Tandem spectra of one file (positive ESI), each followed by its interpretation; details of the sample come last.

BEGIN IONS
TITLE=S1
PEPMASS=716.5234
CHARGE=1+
63.9452 5
184.0733 10 C5H15NO4P+
575.5035 100 C37H67O4+
END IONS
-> The ion is C39H75NO8P+. Likely class: Glycerophospholipids. (p = 1.00). Retention time: 8.2 min. Energy setting: 22.5.

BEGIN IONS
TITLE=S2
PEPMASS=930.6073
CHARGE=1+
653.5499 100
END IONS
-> Level 3: PI 40:5 | C49H85O13P | [M+NH4]+. Retention time: 8.2 min. Energy setting: 22.5.

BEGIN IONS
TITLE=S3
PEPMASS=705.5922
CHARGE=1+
184.0733 100 C5H15NO4P+
END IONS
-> The ion is C39H82N2O6P+. (p = 1.00). Retention time: 8.2 min. Energy setting: 22.5.

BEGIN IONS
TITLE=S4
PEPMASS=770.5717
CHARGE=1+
184.0733 100 C5H15NO4P+
629.5321 10
770.5683 8 C43H81NO8P+ (precursor)
END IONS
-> The ion is C43H81NO8P+. (p = 0.93). Retention time: 8.2 min. Energy setting: 22.5.

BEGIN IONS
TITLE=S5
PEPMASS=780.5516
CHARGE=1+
86.0964 19 C5H12N+
146.9818 45 C2H5NaO4P+
184.0746 15 C12H10NO+
575.5048 15 C37H67O4+
597.4849 100
625.5223 9 C41H69O4+
639.5222 5
721.4769 53 C39H71NaO8P+
780.5508 54 C42H80NNaO8P+ (precursor)
END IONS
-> Likely formula C42H80NO8P ([M+Na]+, ion C42H80NNaO8P+). (p = 0.97). Retention time: 8.2 min. Energy setting: 22.5.

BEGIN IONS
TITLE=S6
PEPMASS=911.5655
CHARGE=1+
184.0732 16 C9H12O4+•
283.0186 100 C6H13NaO9P+
629.5479 12
651.5286 11
911.5665 23 C47H85NaO13P+ (precursor)
END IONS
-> [M+Na]+ of PI 38:3, C47H85O13P. (p = 0.94). Retention time: 8.2 min. Energy setting: 22.5.

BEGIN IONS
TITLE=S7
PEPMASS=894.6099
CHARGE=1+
617.4590 4 C34H65O9+
617.5511 100 C40H73O4+
END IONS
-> [M+NH4]+ of PI 37:2, C46H85O13P (rule-based lipid annotation). Retention time: 8.2 min. Energy setting: 22.5.

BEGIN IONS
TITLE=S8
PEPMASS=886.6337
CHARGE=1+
184.0733 100 C5H15NO4P+
END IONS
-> PC 44:8, C52H88NO8P, [M+H]+; phosphatidylcholine by its class-specific fragments. Retention time: 8.2 min. Energy setting: 22.5.

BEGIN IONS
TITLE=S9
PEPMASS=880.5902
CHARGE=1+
341.3049 27 C21H41O3+
603.5346 100 C39H71O4+
END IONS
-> phosphatidylinositol; PI 36:2; C45H83O13P; [M+NH4]+. Retention time: 8.3 min. Energy setting: 22.5.

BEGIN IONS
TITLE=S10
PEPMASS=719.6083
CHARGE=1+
184.0733 100 C5H15NO4P+
576.5082 8
577.5099 8
578.5134 27
END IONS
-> [M+H]+ of SM 35:0;O2, C40H83N2O6P (rule-based lipid annotation). Retention time: 8.3 min. Energy setting: 22.5.

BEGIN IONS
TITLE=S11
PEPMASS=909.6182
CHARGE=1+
232.9510 5
361.9550 5
369.2128 4
508.9397 6
629.5445 10 C36H73N2O6+
630.5496 51
631.5562 73
632.5604 100 C40H74NO4+
END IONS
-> The ion is C46H90N2O13P+. Another ion of the same compound would help confirm this. (p = 0.94). Retention time: 8.3 min. Energy setting: 22.5.

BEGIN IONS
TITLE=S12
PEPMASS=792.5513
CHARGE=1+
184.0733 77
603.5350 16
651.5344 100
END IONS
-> The ion is C43H80NNaO8P+. Another ion of the same compound would help confirm this. (p = 0.91). Retention time: 8.3 min. Energy setting: 22.5.

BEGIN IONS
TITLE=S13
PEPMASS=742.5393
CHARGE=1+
184.0732 9 C5H15NO4P+
601.5190 100 C39H69O4+
END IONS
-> The ion is C41H77NO8P+. (p = 1.00). Retention time: 8.3 min. Energy setting: 22.5.

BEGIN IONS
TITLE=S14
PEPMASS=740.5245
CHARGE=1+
164.0085 4
313.2736 22 C19H37O3+
599.5029 100 C39H67O4+
END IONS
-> Fragments are those of a phosphatidylethanolamine. Mass fits PE 36:4, C41H74NO8P, as [M+H]+. Retention time: 8.3 min. Energy setting: 22.5.

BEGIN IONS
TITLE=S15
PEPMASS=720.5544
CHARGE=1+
184.0733 100 C5H15NO4P+
185.0769 7
END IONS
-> Fragments are those of a phosphatidylcholine. Mass fits PC 31:0, C39H78NO8P, as [M+H]+. Sum composition; the individual chains are not resolved. Retention time: 8.3 min. Energy setting: 22.5.

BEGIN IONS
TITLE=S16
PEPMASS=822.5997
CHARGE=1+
184.0733 100 C5H15NO4P+
207.9996 4 C5H7NO6P+
822.6108 7
END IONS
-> The ion is C47H85NO8P+. Likely class: Glycerophospholipids. (p = 0.90). Retention time: 8.3 min. Energy setting: 22.5.

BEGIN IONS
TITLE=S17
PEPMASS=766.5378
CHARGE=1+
121.1013 4 C9H13+
203.1795 5 C15H23+
339.2892 31 C21H39O3+
361.2737 4 C23H37O3+
625.5190 100 C41H69O4+
END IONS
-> [M+H]+ of PE 38:5, C43H76NO8P (rule-based lipid annotation). Retention time: 8.3 min. Energy setting: 22.5.

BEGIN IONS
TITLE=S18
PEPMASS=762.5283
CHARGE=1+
184.0733 100
185.0768 29
186.0776 19
341.3037 8 C21H41O3+
577.5187 92 C37H69O4+
END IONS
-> PS 34:1, C40H76NO10P, [M+H]+; phosphatidylserine by its class-specific fragments. Retention time: 8.3 min. Energy setting: 22.5.

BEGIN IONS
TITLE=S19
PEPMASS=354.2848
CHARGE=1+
59.0495 6 C3H7O+
87.0441 5 C4H7O2+
103.0754 100 C5H11O2+
175.1328 7 C9H19O3+
END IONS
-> Likely formula C17H36O6 ([M+NH4]+, ion C17H40NO6+). (p = 0.94). Retention time: 8.4 min. Energy setting: 22.5.
Ranked candidates for C17H36O6 [M+NH4]+: CCCCOCCOCCOCOCCOCCOCCCC: 0.24 | other: 0.76

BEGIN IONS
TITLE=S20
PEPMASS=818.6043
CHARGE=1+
184.0732 100 C5H15NO4P+
677.5452 4
818.5984 5 C48H85NO7P+ (precursor)
END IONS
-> [M+H]+ of PC O-40:7, C48H84NO7P (rule-based lipid annotation). Sum composition; the individual chains are not resolved. Retention time: 8.4 min. Energy setting: 22.5.

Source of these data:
Source: Homo sapiens
Instrument: Thermo Q Exactive Orbitrap
Method: Reversed phase; Acquity CSH C18 (100 x 2.1mm, 1.7um)
Material: HepG2 cells
Strain: HepG2
Time: 24 h
Treatment: desaturase inhibitor
This injection: variable: SDC_i
Data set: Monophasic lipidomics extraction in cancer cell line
